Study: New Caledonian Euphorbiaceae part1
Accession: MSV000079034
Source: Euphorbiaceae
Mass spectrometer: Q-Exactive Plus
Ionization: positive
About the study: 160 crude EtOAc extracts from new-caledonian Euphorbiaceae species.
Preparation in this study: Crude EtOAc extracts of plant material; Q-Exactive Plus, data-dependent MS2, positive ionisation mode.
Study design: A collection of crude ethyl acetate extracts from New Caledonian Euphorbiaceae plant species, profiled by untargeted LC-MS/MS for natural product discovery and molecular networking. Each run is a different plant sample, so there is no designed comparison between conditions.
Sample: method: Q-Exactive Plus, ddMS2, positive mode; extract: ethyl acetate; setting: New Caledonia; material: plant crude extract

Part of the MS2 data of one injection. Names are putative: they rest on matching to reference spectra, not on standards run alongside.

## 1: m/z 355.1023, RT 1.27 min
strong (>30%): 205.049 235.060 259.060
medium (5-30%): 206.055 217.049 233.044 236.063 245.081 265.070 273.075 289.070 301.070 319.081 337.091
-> C16H18O9, [M+H]+: Isobiflorin or an isomer (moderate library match). Cc1cc(=O)c2c(O)cc(O)c(C3OC(CO)C(O)C(O)C3O)c2o1. Compound class: Organooxygen compounds.
Fragment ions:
337.091: C16H17O8+ (loss of H2O)
319.081: C16H15O7+ (loss of 2 H2O)
301.070: C16H13O6+ (loss of 3 H2O)
289.070: C15H13O6+ (loss of CH6O3)
273.075: C15H13O5+ (loss of CH6O4)
265.070: C13H13O6+ (loss of C3H6O3)
259.060: C14H11O5+ (loss of C2H8O4)
245.081: C14H13O4+
235.060: C12H11O5+
233.044: C12H9O5+
217.049: C12H9O4+
205.049: C11H9O4+

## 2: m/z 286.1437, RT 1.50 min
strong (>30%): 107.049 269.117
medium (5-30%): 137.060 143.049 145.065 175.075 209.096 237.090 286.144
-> Putatively Coclaurine (C17H19NO3, [M+H]+): COc1cc2c(cc1O)C(Cc1ccc(O)cc1)NCC2. Belongs to Organoheterocyclic compounds > Isoquinolines and derivatives.
Fragment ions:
286.144: precursor
269.117: C17H17O3+ (loss of NH3)
237.090: C16H13O2+ (loss of CH7NO)
209.096: C15H13O+ (loss of C2H7NO2)
175.075: C11H11O2+
145.065: C10H9O+
143.049: C10H7O+
137.060: C8H9O2+
107.049: C7H7O+ hydroxybenzyl

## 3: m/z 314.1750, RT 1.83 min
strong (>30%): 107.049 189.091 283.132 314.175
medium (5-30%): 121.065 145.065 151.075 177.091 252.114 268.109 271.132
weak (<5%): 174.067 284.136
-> [M+H]+, C19H23NO3, COc1cc2c(cc1OC)C(Cc1ccc(O)cc1)N(C)CC2, Armepavine [level 2] No standard was run, so an isomer is possible. (Organoheterocyclic compounds > Isoquinolines and derivatives).
Fragment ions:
314.175: precursor
283.132: C18H19O3+ (loss of CH5N)
271.132: C17H19O3+ (loss of C2H5N)
252.114: C17H16O2+•
189.091: C12H13O2+
177.091: C11H13O2+
151.075: C9H11O2+
145.065: C10H9O+
121.065: C8H9O+ methoxybenzyl
107.049: C7H7O+ hydroxybenzyl

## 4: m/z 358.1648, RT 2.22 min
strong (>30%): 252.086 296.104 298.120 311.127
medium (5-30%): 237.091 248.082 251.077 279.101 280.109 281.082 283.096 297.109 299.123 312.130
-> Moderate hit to 1,2,10-trimethoxy-6-methyl-6-oxido-5,6,6a,7-tetrahydro-4H-dibenzo[de,g]quinoline-6-ium-9-ol, COc1cc2c(cc1O)CC1c3c(cc(OC)c(OC)c3-2)CC[N+]1(C)[O-]; C20H23NO5 as [M+H]+. The formula is firmer than the structure. Belongs to Aporphines.
Fragment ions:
311.127: C19H19O4+ (loss of CH5NO)
298.120: C18H18O4+•
296.104: C18H16O4+•
283.096: C17H15O4+ (loss of C3H9NO)
281.082: C17H13O4+ (loss of C3H11NO)
280.109: C18H16O3+•
279.101: C18H15O3+ (loss of C2H9NO2)
237.091: C16H13O2+

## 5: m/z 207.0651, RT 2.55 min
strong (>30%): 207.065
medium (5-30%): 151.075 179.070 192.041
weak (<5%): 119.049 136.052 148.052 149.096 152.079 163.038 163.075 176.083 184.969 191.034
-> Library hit: Scoparone; C11H10O4; [M+H]+; COc1cc2ccc(=O)oc2cc1OC. Isomers are not excluded. Class: Phenylpropanoids and polyketides / Coumarins and derivatives.
Fragment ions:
207.065: precursor
192.041: C10H8O4+•
191.034: C10H7O4+ (loss of CH4)
179.070: C10H11O3+ (loss of CO)
163.075: C10H11O2+ (loss of CO2)
163.038: C9H7O3+ (loss of C2H4O)
151.075: C9H11O2+ (loss of C2O2)
148.052: C9H8O2+•
136.052: C8H8O2+•

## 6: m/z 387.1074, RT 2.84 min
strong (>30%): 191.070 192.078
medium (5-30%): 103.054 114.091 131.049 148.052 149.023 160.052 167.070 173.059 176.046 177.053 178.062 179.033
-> C20H18O8, [M+H]+: Moluccanin or an isomer (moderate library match). O1c2cc3ccc(=O)oc3cc2OC(c2cc(OC)c(O)c(OC)c2)C1CO. Class: Coumarinolignans.
Fragment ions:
192.078: C11H12O3+•
191.070: C11H11O3+
179.033: C9H7O4+
178.062: C10H10O3+•
173.059: C11H9O2+
167.070: C9H11O3+
149.023: C8H5O3+
131.049: C9H7O+
103.054: C8H7+

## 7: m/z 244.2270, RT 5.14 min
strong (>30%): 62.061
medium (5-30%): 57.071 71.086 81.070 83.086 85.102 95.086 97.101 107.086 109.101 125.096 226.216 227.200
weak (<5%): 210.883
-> Level 3: NAE 12:0 | C14H29NO2 | [M+H]+.
Fragment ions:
227.200: C14H27O2+ (loss of NH3)
226.216: C14H28NO+ (loss of H2O)
125.096: C8H13O+
109.101: C8H13+
107.086: C8H11+
97.101: C7H13+
95.086: C7H11+
85.102: C6H13+
83.086: C6H11+
81.070: C6H9+
71.086: C5H11+
62.061: C2H8NO+
57.071: C4H9+

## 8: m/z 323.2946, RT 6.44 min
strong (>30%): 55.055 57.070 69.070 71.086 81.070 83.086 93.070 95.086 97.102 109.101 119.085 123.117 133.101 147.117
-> C21H38O2, [M+H]+: FA 20:2 methyl ester or an isomer (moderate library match). The chain is known only by its carbons and double bonds. Compound class: fatty acid ester.
Fragment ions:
147.117: C11H15+
123.117: C9H15+
119.085: C9H11+
109.101: C8H13+
97.102: C7H13+
95.086: C7H11+
93.070: C7H9+
83.086: C6H11+
81.070: C6H9+
71.086: C5H11+
69.070: C5H9+
57.070: C4H9+

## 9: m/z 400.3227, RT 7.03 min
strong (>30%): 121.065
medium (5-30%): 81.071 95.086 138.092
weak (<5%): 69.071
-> *NCc1cccc(OC)c1 with * = one 18:2 acyl chain, C26H41NO2, [M+H]+ (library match). Alternative with the same formula: FA 18:2 amide of tyramine.
Fragment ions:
138.092: C8H12NO+
121.065: C8H9O+
95.086: C7H11+
81.071: C6H9+
69.071: C5H9+

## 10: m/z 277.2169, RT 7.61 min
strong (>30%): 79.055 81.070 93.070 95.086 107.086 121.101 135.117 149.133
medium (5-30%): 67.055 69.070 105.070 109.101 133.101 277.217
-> Not annotated.

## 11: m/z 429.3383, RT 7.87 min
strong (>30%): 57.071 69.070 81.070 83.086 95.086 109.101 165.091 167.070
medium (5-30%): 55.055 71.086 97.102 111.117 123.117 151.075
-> Formula C28H44O3 ([M+H]+), rings plus double bonds: 7. No structure assigned.
Fragment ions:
167.070: C9H11O3+
165.091: C10H13O2+
151.075: C9H11O2+
123.117: C9H15+
111.117: C8H15+
109.101: C8H13+
97.102: C7H13+
95.086: C7H11+
83.086: C6H11+
81.070: C6H9+
71.086: C5H11+
69.070: C5H9+
57.071: C4H9+
55.055: C4H7+
